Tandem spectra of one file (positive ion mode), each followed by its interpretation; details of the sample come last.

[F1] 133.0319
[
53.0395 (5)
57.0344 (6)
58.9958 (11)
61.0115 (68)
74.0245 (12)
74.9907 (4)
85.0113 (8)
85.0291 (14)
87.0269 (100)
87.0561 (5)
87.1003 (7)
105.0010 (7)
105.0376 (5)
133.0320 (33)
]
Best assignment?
Likely formula C5H8O2S ([M+H]+, ion C5H9O2S+). CE 27.5.
Peak assignments: 53.0395 C4H5+ (CH4O2S lost) | 57.0344 C3H5O+ (C2H4OS lost) | 58.9958 C2H3S+ (C3H6O2 lost) | 61.0115 C2H5S+ (C3H4O2 lost) | 74.9907 C2H3OS+ (C3H6O lost) | 85.0113 C4H5S+ (CH4O2 lost) | 85.0291 C4H5O2+ (CH4S lost) | 87.0269 C4H7S+ (CH2O2 lost) | 105.0010 C3H5O2S+ (C2H4 lost) | 105.0376 C4H9OS+ (CO lost) | 133.0320 precursor
Structure candidates for C5H8O2S [M+H]+, most likely first: 3-methylsulfanyloxolan-2-one, CSC1CCOC1=O (42%) | not listed (58%)

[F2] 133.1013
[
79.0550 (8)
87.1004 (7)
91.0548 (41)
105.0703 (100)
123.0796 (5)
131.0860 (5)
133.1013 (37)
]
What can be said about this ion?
Composition C10H13+; not identified further. CE 27.5.
Peak assignments: 79.0550 C6H7+ (C4H6 lost) | 91.0548 C7H7+ (C3H6 lost) | 105.0703 C8H9+ (C2H4 lost) | 133.1013 precursor

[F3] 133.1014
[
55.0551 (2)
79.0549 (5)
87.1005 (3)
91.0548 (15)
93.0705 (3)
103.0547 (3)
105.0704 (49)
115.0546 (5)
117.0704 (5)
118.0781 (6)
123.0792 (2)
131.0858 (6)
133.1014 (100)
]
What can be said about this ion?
Composition C10H13+; not identified further. CE 27.5.
Peak assignments: 55.0551 C4H7+ (C6H6 lost) | 79.0549 C6H7+ (C4H6 lost) | 91.0548 C7H7+ (C3H6 lost) | 93.0705 C7H9+ (C3H4 lost) | 103.0547 C8H7+ (C2H6 lost) | 105.0704 C8H9+ (C2H4 lost) | 117.0704 C9H9+ (CH4 lost) | 118.0781 C9H10+• | 133.1014 precursor

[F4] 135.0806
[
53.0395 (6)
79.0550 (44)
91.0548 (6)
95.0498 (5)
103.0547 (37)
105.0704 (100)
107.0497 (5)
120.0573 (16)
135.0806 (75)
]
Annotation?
Composition C9H11O+; not identified further. CE 27.5.
Peak assignments: 53.0395 C4H5+ (C5H6O lost) | 79.0550 C6H7+ (C3H4O lost) | 91.0548 C7H7+ (C2H4O lost) | 95.0498 C6H7O+ (C3H4 lost) | 103.0547 C8H7+ (CH4O lost) | 105.0704 C8H9+ (CH2O lost) | 107.0497 C7H7O+ (C2H4 lost) | 120.0573 C8H8O+• | 135.0806 precursor

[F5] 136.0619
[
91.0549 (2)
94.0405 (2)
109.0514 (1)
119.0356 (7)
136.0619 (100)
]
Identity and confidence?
Composition C5H6N5+; not identified further. Likely class: Imidazopyrimidines. CE 27.5.
Peak assignments: 94.0405 C4H4N3+ (CH2N2 lost) | 109.0514 C4H5N4+ (HCN lost) | 119.0356 C5H3N4+ (NH3 lost) | 136.0619 precursor

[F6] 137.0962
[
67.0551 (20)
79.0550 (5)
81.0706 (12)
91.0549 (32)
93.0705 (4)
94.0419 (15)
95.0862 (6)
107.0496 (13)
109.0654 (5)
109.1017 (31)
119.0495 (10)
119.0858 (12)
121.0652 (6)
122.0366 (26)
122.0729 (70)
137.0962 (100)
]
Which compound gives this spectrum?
Composition C9H13O+; not identified further. CE 27.5.
Peak assignments: 67.0551 C5H7+ (C4H6O lost) | 79.0550 C6H7+ (C3H6O lost) | 81.0706 C6H9+ (C3H4O lost) | 91.0549 C7H7+ (C2H6O lost) | 93.0705 C7H9+ (C2H4O lost) | 94.0419 C6H6O+• | 95.0862 C7H11+ (C2H2O lost) | 107.0496 C7H7O+ (C2H6 lost) | 109.0654 C7H9O+ (C2H4 lost) | 109.1017 C8H13+ (CO lost) | 119.0858 C9H11+ (H2O lost) | 121.0652 C8H9O+ (CH4 lost) | 122.0729 C8H10O+• | 137.0962 precursor

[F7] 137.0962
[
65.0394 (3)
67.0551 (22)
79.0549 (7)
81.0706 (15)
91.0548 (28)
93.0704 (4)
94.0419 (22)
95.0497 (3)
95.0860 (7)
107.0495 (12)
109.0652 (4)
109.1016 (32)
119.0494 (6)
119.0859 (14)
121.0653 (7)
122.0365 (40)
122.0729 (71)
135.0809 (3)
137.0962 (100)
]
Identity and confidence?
Likely formula C9H12O ([M+H]+, ion C9H13O+). CE 27.5.
Peak assignments: 65.0394 C5H5+ (C4H8O lost) | 67.0551 C5H7+ (C4H6O lost) | 79.0549 C6H7+ (C3H6O lost) | 81.0706 C6H9+ (C3H4O lost) | 91.0548 C7H7+ (C2H6O lost) | 93.0704 C7H9+ (C2H4O lost) | 94.0419 C6H6O+• | 95.0497 C6H7O+ (C3H6 lost) | 95.0860 C7H11+ (C2H2O lost) | 107.0495 C7H7O+ (C2H6 lost) | 109.0652 C7H9O+ (C2H4 lost) | 109.1016 C8H13+ (CO lost) | 119.0859 C9H11+ (H2O lost) | 121.0653 C8H9O+ (CH4 lost) | 122.0729 C8H10O+• | 137.0962 precursor
Structure candidates for C9H12O [M+H]+, most likely first: Mesitol, Cc1cc(C)c(O)c(C)c1 (40%) | 2,4,4-trimethylcyclohexa-2,5-dien-1-one, CC1=CC(C)(C)C=CC1=O (20%) | 2,3,6-Trimethylphenol, Cc1ccc(C)c(O)c1C (6%) | 3,4,5-trimethylphenol, Cc1cc(O)cc(C)c1C (5%) | 2,3,5-trimethylphenol, Cc1cc(C)c(C)c(O)c1 (4%) | not listed (25%)

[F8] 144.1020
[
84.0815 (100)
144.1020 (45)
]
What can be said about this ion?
Composition C7H14NO2+; not identified further. CE 27.5.
Peak assignments: 84.0815 C5H10N+ (C2H4O2 lost) | 144.1020 precursor

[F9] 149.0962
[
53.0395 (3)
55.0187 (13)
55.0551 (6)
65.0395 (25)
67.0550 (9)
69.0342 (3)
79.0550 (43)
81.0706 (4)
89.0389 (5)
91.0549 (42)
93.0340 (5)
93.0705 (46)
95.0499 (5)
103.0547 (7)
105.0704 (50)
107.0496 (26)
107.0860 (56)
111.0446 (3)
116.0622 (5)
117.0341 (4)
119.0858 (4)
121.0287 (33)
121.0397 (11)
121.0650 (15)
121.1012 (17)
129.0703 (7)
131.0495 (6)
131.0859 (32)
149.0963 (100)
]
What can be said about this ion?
Composition C10H13O+; not identified further. CE 27.5.
Peak assignments: 53.0395 C4H5+ (C6H8O lost) | 55.0187 C3H3O+ (C7H10 lost) | 55.0551 C4H7+ (C6H6O lost) | 65.0395 C5H5+ (C5H8O lost) | 67.0550 C5H7+ (C5H6O lost) | 69.0342 C4H5O+ (C6H8 lost) | 79.0550 C6H7+ (C4H6O lost) | 81.0706 C6H9+ (C4H4O lost) | 89.0389 C7H5+ (C3H8O lost) | 91.0549 C7H7+ (C3H6O lost) | 93.0340 C6H5O+ (C4H8 lost) | 93.0705 C7H9+ (C3H4O lost) | 95.0499 C6H7O+ (C4H6 lost) | 103.0547 C8H7+ (C2H6O lost) | 105.0704 C8H9+ (C2H4O lost) | 107.0496 C7H7O+ (C3H6 lost) | 107.0860 C8H11+ (C2H2O lost) | 119.0858 C9H11+ (CH2O lost) | 121.0650 C8H9O+ (C2H4 lost) | 121.1012 C9H13+ (CO lost) | 131.0859 C10H11+ (H2O lost) | 149.0963 precursor

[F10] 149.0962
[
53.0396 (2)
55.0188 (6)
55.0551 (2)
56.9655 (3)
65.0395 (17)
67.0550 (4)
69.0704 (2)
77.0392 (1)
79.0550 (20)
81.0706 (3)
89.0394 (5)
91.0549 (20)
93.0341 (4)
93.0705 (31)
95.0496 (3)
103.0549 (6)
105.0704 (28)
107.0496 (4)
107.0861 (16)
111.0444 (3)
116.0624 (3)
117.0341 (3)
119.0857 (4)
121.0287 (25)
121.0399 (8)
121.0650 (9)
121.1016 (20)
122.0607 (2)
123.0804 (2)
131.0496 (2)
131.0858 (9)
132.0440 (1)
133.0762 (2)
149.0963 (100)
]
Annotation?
Composition C10H13O+; not identified further. CE 27.5.
Peak assignments: 53.0396 C4H5+ (C6H8O lost) | 55.0188 C3H3O+ (C7H10 lost) | 55.0551 C4H7+ (C6H6O lost) | 65.0395 C5H5+ (C5H8O lost) | 67.0550 C5H7+ (C5H6O lost) | 69.0704 C5H9+ (C5H4O lost) | 77.0392 C6H5+ (C4H8O lost) | 79.0550 C6H7+ (C4H6O lost) | 81.0706 C6H9+ (C4H4O lost) | 89.0394 C7H5+ (C3H8O lost) | 91.0549 C7H7+ (C3H6O lost) | 93.0341 C6H5O+ (C4H8 lost) | 93.0705 C7H9+ (C3H4O lost) | 95.0496 C6H7O+ (C4H6 lost) | 103.0549 C8H7+ (C2H6O lost) | 105.0704 C8H9+ (C2H4O lost) | 107.0496 C7H7O+ (C3H6 lost) | 107.0861 C8H11+ (C2H2O lost) | 116.0624 C9H8+• | 119.0857 C9H11+ (CH2O lost) | 121.0650 C8H9O+ (C2H4 lost) | 121.1016 C9H13+ (CO lost) | 123.0804 C8H11O+ (C2H2 lost) | 131.0858 C10H11+ (H2O lost) | 149.0963 precursor

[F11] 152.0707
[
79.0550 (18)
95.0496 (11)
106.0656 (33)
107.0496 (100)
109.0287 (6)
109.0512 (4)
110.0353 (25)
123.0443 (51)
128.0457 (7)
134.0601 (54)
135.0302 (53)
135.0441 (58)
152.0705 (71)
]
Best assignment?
Level 3: C8H11NO3 | [M+H-H2O]+ | Norepinephrine or isomer | NCC(O)c1ccc(O)c(O)c1. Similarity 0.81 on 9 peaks. CE 27.5.
Peak assignments: 79.0550 C6H7+ (C2H3NO2 lost) | 95.0496 C6H7O+ (C2H3NO lost) | 106.0656 C7H8N+ (CH2O2 lost) | 107.0496 C7H7O+ (CH3NO lost) | 109.0287 C6H5O2+ (C2H5N lost) | 123.0443 C7H7O2+ (CH3N lost) | 134.0601 C8H8NO+ (H2O lost) | 135.0441 C8H7O2+ (NH3 lost) | 152.0705 precursor

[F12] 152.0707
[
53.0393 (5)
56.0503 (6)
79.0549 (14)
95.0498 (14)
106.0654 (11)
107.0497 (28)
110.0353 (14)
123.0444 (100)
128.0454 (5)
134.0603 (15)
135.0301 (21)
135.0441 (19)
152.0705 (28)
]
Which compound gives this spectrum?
Composition C8H10NO2+; not identified further. CE 27.5.
Peak assignments: 53.0393 C4H5+ (C4H5NO2 lost) | 56.0503 C3H6N+ (C5H4O2 lost) | 79.0549 C6H7+ (C2H3NO2 lost) | 95.0498 C6H7O+ (C2H3NO lost) | 106.0654 C7H8N+ (CH2O2 lost) | 107.0497 C7H7O+ (CH3NO lost) | 123.0444 C7H7O2+ (CH3N lost) | 134.0603 C8H8NO+ (H2O lost) | 135.0441 C8H7O2+ (NH3 lost) | 152.0705 precursor
Structure candidates for C8H9NO2 [M+H]+, most likely first: Dopamine quinone, NCCC1=CC(=O)C(=O)C=C1 (16%) | 2,3,3a,7a-tetrahydro-1H-isoindole-4,7-dione, O=C1C=CC(=O)C2CNCC12 (4%) | not listed (80%)

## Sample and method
Study organism: Bassia scoparia
Acquired on: Q Exactive
Study: Reference metabolome of Bassia scoparia, several tissues, redundant spectra removed
